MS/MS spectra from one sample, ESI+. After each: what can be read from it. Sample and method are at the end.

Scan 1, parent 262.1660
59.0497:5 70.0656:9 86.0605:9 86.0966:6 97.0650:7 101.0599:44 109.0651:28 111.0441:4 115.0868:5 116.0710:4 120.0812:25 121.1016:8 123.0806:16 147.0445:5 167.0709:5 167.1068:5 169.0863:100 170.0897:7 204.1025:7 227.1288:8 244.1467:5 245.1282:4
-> Composition C12H24NO5+; not identified further. (p = 1.00). Elutes at 2.2 min.
Assigned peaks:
  59.0497 C3H7O+
  97.0650 C6H9O+
  101.0599 C5H9O2+
  109.0651 C7H9O+
  121.1016 C9H13+
  123.0806 C8H11O+
  167.0709 C9H11O3+ (loss of C3H13NO2)
  167.1068 C10H15O2+ (loss of C2H9NO3)
  169.0863 C9H13O3+ (loss of C3H11NO2)
  227.1288 C12H19O4+ (loss of H2O + NH3)

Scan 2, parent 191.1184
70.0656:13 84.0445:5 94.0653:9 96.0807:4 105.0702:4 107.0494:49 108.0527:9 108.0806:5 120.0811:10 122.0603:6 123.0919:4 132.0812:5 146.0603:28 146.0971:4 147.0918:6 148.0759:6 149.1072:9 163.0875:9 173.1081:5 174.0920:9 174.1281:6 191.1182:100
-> Composition C11H15N2O+; not identified further. (p = 0.92). Elutes at 2.3 min.
Assigned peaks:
  70.0656 C4H8N+
  84.0445 C4H6NO+
  94.0653 C6H8N+ (loss of C5H7NO)
  96.0807 C6H10N+ (loss of C5H5NO)
  105.0702 C8H9+ (loss of C3H6N2O)
  107.0494 C7H7O+ (loss of C4H8N2)
  108.0806 C7H10N+ (loss of C4H5NO)
  120.0811 C8H10N+ (loss of C3H5NO)
  122.0603 C7H8NO+ (loss of C4H7N)
  123.0919 C7H11N2+ (loss of C4H4O)
  132.0812 C9H10N+ (loss of C2H5NO)
  146.0603 C9H8NO+ (loss of C2H7N)
  146.0971 C10H12N+ (loss of CH3NO)
  147.0918 C9H11N2+ (loss of C2H4O)
  148.0759 C9H10NO+ (loss of C2H5N)
  149.1072 C9H13N2+ (loss of C2H2O)
  163.0875 C9H11N2O+ (loss of C2H4)
  173.1081 C11H13N2+ (loss of H2O)
  174.0920 C11H12NO+ (loss of NH3)
  191.1182 C11H15N2O+ precursor

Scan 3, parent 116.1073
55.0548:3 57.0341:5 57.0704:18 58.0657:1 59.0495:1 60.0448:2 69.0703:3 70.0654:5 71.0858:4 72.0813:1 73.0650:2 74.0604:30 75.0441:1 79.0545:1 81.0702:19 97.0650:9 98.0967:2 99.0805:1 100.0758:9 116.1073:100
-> Composition C6H14NO+; not identified further. (p = 1.00). Elutes at 2.2 min.
Assigned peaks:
  55.0548 C4H7+ (loss of C2H7NO)
  57.0341 C3H5O+ (loss of C3H9N)
  57.0704 C4H9+ (loss of C2H5NO)
  60.0448 C2H6NO+ (loss of C4H8)
  69.0703 C5H9+ (loss of CH5NO)
  70.0654 C4H8N+ (loss of C2H6O)
  71.0858 C5H11+ (loss of CH3NO)
  73.0650 C4H9O+ (loss of C2H5N)
  74.0604 C3H8NO+ (loss of C3H6)
  81.0702 C6H9+ (loss of H2O + NH3)
  98.0967 C6H12N+ (loss of H2O)
  100.0758 C5H10NO+ (loss of CH4)
  116.1073 C6H14NO+ precursor

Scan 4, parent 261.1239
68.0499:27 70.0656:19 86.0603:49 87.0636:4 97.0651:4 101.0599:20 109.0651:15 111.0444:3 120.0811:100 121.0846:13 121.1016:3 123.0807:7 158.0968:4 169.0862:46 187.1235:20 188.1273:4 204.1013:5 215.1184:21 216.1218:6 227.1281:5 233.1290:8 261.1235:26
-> Composition C14H17N2O3+; not identified further. Class: Carboxylic acids and derivatives. (p = 1.00). Elutes at 2.2 min.
Assigned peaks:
  68.0499 C4H6N+
  70.0656 C4H8N+
  86.0603 C4H8NO+
  101.0599 C5H9O2+
  109.0651 C7H9O+
  120.0811 C8H10N+
  123.0807 C8H11O+
  169.0862 C9H13O3+ (loss of C5H4N2)
  187.1235 C12H15N2+ (loss of C2H2O3)
  215.1184 C13H15N2O+ (loss of CH2O2)
  233.1290 C13H17N2O2+ (loss of CO)
  261.1235 C14H17N2O3+ precursor

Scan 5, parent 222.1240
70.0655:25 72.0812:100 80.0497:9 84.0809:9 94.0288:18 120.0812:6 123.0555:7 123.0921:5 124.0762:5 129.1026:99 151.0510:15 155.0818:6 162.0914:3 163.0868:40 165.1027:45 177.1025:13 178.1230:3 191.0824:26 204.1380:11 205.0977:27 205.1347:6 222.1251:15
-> Composition C11H16N3O2+; not identified further. Class: Carboxylic acids and derivatives. (p = 0.96). Elutes at 2.2 min.
Assigned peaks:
  70.0655 C4H8N+
  72.0812 C4H10N+
  80.0497 C5H6N+
  84.0809 C5H10N+
  94.0288 C5H4NO+
  120.0812 C8H10N+
  123.0555 C6H7N2O+ (loss of C5H9NO)
  123.0921 C7H11N2+ (loss of C4H5NO2)
  124.0762 C7H10NO+ (loss of C4H6N2O)
  129.1026 C6H13N2O+ (loss of C5H3NO)
  151.0510 C7H7N2O2+ (loss of C4H9N)
  155.0818 C7H11N2O2+ (loss of C4H5N)
  163.0868 C9H11N2O+ (loss of C2H5NO)
  165.1027 C9H13N2O+ (loss of C2H3NO)
  177.1025 C10H13N2O+ (loss of CH3NO)
  191.0824 C10H11N2O2+ (loss of CH5N)
  205.0977 C11H13N2O2+ (loss of NH3)
  222.1251 C11H16N3O2+ precursor

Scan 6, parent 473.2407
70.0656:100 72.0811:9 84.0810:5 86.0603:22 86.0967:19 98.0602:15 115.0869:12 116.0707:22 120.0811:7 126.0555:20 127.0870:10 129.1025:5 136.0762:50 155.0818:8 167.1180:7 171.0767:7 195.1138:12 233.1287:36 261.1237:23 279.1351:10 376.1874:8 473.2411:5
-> C24H33N4O6+; most likely C24H32N4O6 as [M+H]+. No structure assigned. Class: Polypeptides. (p = 0.92). Elutes at 2.2 min.
Assigned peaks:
  70.0656 C4H8N+
  72.0811 C4H10N+
  84.0810 C5H10N+
  86.0603 C4H8NO+
  86.0967 C5H12N+
  98.0602 C5H8NO+
  115.0869 C5H11N2O+
  116.0707 C5H10NO2+
  120.0811 C8H10N+
  126.0555 C6H8NO2+
  127.0870 C6H11N2O+
  129.1025 C6H13N2O+
  136.0762 C8H10NO+
  155.0818 C7H11N2O2+
  167.1180 C9H15N2O+
  171.0767 C7H11N2O3+
  195.1138 C10H15N2O2+
  233.1287 C13H17N2O2+
  261.1237 C14H17N2O3+
  279.1351 C14H19N2O4+
  376.1874 C19H26N3O5+ (loss of C5H7NO)
  473.2411 C24H33N4O6+ precursor
Possible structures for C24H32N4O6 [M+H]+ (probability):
  O=C(O)C1CCCN1C(=O)C(Cc1ccc(O)cc1)NC(=O)C1CCCN1C(=O)C1CCCN1 (in silico) 0.23
  not listed 0.77

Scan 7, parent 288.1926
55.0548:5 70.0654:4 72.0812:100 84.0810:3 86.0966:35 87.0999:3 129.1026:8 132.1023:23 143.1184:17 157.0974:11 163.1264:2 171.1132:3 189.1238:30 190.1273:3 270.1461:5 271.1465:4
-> C13H26N3O4+; most likely C13H25N3O4 as [M+H]+. No structure assigned. Class: Polypeptides. (p = 0.99). Elutes at 2.2 min.
Assigned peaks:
  55.0548 C4H7+
  72.0812 C4H10N+
  86.0966 C5H12N+
  129.1026 C6H13N2O+
  132.1023 C6H14NO2+
  143.1184 C7H15N2O+
  157.0974 C7H13N2O2+
  189.1238 C8H17N2O3+ (loss of C5H9NO)
Possible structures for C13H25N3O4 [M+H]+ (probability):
  Val-Gly-Ile, CCC(C)C(NC(=O)CNC(=O)C(N)C(C)C)C(=O)O 0.36
  Val-Gly-Leu, CC(C)CC(NC(=O)CNC(=O)C(N)C(C)C)C(=O)O 0.09
  not listed 0.55

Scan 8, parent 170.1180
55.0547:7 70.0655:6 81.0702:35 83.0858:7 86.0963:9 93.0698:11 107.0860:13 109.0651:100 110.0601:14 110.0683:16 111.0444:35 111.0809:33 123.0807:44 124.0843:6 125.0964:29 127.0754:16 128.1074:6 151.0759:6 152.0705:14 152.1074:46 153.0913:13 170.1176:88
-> Composition C9H16NO2+; not identified further. (p = 1.00). Elutes at 2.2 min.
Assigned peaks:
  55.0547 C4H7+
  70.0655 C4H8N+
  81.0702 C6H9+ (loss of C3H7NO2)
  83.0858 C6H11+ (loss of C3H5NO2)
  86.0963 C5H12N+ (loss of C4H4O2)
  93.0698 C7H9+ (loss of C2H7NO2)
  107.0860 C8H11+ (loss of CH5NO2)
  109.0651 C7H9O+ (loss of C2H7NO)
  110.0601 C6H8NO+ (loss of C3H8O)
  111.0444 C6H7O2+ (loss of C3H9N)
  111.0809 C7H11O+ (loss of C2H5NO)
  123.0807 C8H11O+ (loss of CH5NO)
  125.0964 C8H13O+ (loss of CH3NO)
  127.0754 C7H11O2+ (loss of C2H5N)
  128.1074 C7H14NO+ (loss of C2H2O)
  152.1074 C9H14NO+ (loss of H2O)
  153.0913 C9H13O2+ (loss of NH3)
  170.1176 C9H16NO2+ precursor

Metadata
Source: Homo sapiens
MS platform: Q Exactive
Sample metadata: method: C18 LC-MS/MS positive mode DDA, Q Exactive; material: tooth crown (enamel and dentin); treatment: hydrogen peroxide bleaching
Data set: phase 3 300 human teeth samples
